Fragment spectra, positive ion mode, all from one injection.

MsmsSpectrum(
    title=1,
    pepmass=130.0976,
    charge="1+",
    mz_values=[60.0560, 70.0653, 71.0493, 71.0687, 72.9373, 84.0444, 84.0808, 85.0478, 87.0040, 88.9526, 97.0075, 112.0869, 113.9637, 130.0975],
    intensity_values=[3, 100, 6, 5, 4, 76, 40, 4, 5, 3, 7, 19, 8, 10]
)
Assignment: Ion formula C5H12N3O+; adduct and structure open. tR 0.3 min.
Annotated peaks: 130.0975: C5H12N3O+ (precursor) | 112.0869: C5H10N3+ (H2O lost) | 84.0444: C4H6NO+ (CH6N2 lost) | 71.0493: C4H7O+ (CH5N3 lost) | 70.0653: C4H8N+ (CH4N2O lost)
Candidates for C5H11N3O [M+H]+, with the chance of each: 0.24 4-guanidinobutanal, N=C(N)NCCCC=O | 0.04 2-hydroxypyrrolidine-1-carboximidamide, N=C(N)N1CCCC1O | 0.72 none of these

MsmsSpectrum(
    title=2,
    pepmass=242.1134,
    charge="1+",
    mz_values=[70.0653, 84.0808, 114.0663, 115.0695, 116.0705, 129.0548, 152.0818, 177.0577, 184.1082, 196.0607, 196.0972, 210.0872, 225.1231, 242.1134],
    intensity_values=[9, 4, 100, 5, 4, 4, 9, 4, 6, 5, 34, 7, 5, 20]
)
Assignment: Likely formula C10H15N3O4 ([M+H]+, ion C10H16N3O4+). tR 0.3 min.
Annotated peaks: 242.1134: C10H16N3O4+ (precursor) | 210.0872: C9H12N3O3+ (CH4O lost) | 196.0607: C9H10NO4+ (CH6N2 lost) | 184.1082: C8H14N3O2+ (C2H2O2 lost) | 152.0818: C7H10N3O+ (C3H6O3 lost) | 129.0548: C6H9O3+ (C4H7N3O lost) | 114.0663: C4H8N3O+ (C6H8O3 lost) | 70.0653: C4H8N+ (C6H8N2O4 lost)

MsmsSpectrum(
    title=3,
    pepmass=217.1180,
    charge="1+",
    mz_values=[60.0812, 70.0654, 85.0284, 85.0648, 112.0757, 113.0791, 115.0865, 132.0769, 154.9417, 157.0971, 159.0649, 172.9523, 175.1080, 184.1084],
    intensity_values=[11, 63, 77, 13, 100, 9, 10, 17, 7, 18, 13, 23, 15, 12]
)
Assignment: Tentative: 2,5-Bis(acetylamino)pentanoic acid (C9H16N2O4, [M+H]+), CC(=O)NCCCC(NC(C)=O)C(=O)O, or a close isomer. Class: Organic acids and derivatives > Carboxylic acids and derivatives. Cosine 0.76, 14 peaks. tR 0.4 min.
Annotated peaks: 175.1080: C7H15N2O3+ (C2H2O lost) | 159.0649: C7H11O4+ (C2H6N2 lost) | 157.0971: C7H13N2O2+ (C2H4O2 lost) | 115.0865: C5H11N2O+ (C4H6O3 lost) | 112.0757: C6H10NO+ (C3H7NO3 lost) | 85.0284: C4H5O2+ (C5H12N2O2 lost) | 70.0654: C4H8N+ (C5H9NO4 lost) | 60.0812: C3H10N+ (C6H7NO4 lost)

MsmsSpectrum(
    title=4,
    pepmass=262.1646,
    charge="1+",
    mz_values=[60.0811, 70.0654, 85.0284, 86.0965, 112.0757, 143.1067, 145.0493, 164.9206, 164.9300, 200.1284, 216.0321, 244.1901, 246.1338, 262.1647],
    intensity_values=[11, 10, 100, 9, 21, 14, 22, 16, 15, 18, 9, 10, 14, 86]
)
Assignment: Fragments are those of a acylcarnitine. Mass fits CAR 5:0;O, C12H23NO5, as [M+H]+. Only the carbons, unsaturation and extra oxygens of the chain are known. tR 0.4 min.
Annotated peaks: 262.1647: C12H24NO5+ (precursor) | 246.1338: C11H20NO5+ (CH4 lost) | 200.1284: C10H18NO3+ (C2H6O2 lost) | 145.0493: C6H9O4+ (C6H15NO lost) | 143.1067: C8H15O2+ (C4H9NO3 lost) | 112.0757: C6H10NO+ (C6H14O4 lost) | 86.0965: C5H12N+ (C7H12O5 lost) | 85.0284: C4H5O2+ (C8H19NO3 lost) | 70.0654: C4H8N+ (C8H16O5 lost) | 60.0811: C3H10N+

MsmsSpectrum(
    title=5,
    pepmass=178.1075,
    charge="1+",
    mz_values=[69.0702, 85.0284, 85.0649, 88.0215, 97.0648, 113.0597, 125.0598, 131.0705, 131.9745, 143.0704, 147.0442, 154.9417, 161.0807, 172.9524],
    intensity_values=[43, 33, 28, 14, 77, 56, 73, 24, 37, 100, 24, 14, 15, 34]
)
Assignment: Likely formula C7H12O4 ([M+NH4]+, ion C7H16NO4+). tR 0.4 min.
Annotated peaks: 161.0807: C7H13O4+ (NH3 lost) | 143.0704: C7H11O3+ (H2O + NH3 lost) | 131.0705: C6H11O3+ (CH5NO lost) | 125.0598: C7H9O2+ (2 H2O + NH3 lost) | 113.0597: C6H9O2+ (CH7NO2 lost) | 97.0648: C6H9O+ (CH7NO3 lost) | 85.0649: C5H9O+ (C2H7NO3 lost) | 85.0284: C4H5O2+ (C3H11NO2 lost) | 69.0702: C5H9+ (C2H7NO4 lost)

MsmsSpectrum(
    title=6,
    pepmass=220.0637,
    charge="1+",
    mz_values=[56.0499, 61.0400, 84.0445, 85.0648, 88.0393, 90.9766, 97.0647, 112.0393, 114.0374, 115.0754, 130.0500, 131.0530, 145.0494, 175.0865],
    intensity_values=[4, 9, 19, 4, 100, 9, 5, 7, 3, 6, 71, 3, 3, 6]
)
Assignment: Likely formula C8H13NO4S ([M+H]+, ion C8H14NO4S+). Likely class: Carboxylic acids and derivatives. tR 0.4 min.
Annotated peaks: 130.0500: C5H8NO3+ (C3H6OS lost) | 115.0754: C6H11O2+ (C2H3NO2S lost) | 112.0393: C5H6NO2+ (C3H8O2S lost) | 97.0647: C6H9O+ (C2H5NO3S lost) | 88.0393: C3H6NO2+ (C5H8O2S lost) | 84.0445: C4H6NO+ (C4H8O3S lost)
Candidates for C8H13NO4S [M+H]+, with the chance of each: 0.12 N-acetylalliin, C=CCS(=O)CC(NC(C)=O)C(=O)O | 0.88 none of these

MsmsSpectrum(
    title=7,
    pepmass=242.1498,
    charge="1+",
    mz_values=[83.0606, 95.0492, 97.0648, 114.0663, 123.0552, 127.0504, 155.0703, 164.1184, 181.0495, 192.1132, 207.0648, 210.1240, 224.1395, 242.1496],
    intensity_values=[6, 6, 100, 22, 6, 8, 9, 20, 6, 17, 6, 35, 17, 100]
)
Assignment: Likely formula C11H19N3O3 ([M+H]+, ion C11H20N3O3+). tR 0.5 min.
Annotated peaks: 242.1496: C11H20N3O3+ (precursor) | 224.1395: C11H18N3O2+ (H2O lost) | 210.1240: C10H16N3O2+ (CH4O lost) | 192.1132: C10H14N3O+ (CH6O2 lost) | 164.1184: C9H14N3+ (C2H6O3 lost) | 155.0703: C8H11O3+ (C3H9N3 lost) | 127.0504: C5H7N2O2+ (C6H13NO lost) | 123.0552: C6H7N2O+ (C5H13NO2 lost) | 114.0663: C4H8N3O+ (C7H12O2 lost) | 97.0648: C6H9O+ (C5H11N3O2 lost) | 95.0492: C6H7O+ (C5H13N3O2 lost) | 83.0606: C4H7N2+ (C7H13NO3 lost)

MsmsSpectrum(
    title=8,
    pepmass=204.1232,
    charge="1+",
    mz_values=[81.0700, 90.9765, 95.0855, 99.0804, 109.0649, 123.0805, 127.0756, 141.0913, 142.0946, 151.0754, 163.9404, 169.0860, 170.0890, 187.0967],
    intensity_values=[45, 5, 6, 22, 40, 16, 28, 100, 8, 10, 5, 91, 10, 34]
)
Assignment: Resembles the [M+NH4]+ spectrum of gamma-Octanolactone (CCCCC1CCC(=O)O1, m/z 160.1332); the precursor differs by +CO2. So [M+NH4]+ of C9H14O4. The link is tentative. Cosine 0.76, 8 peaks. tR 0.8 min.
Annotated peaks: 187.0967: C9H15O4+ (NH3 lost) | 169.0860: C9H13O3+ (H2O + NH3 lost) | 151.0754: C9H11O2+ (2 H2O + NH3 lost) | 141.0913: C8H13O2+ (CH5NO2 lost) | 127.0756: C7H11O2+ (C2H7NO2 lost) | 81.0700: C6H9+ (C3H9NO4 lost)

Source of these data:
Species: Homo sapiens
Acquired on: Q Exactive
Method: positive mode, Q Exactive
Clinical group: schizophrenia
Material: stool
Project: Schizophrenia and aging study
Repository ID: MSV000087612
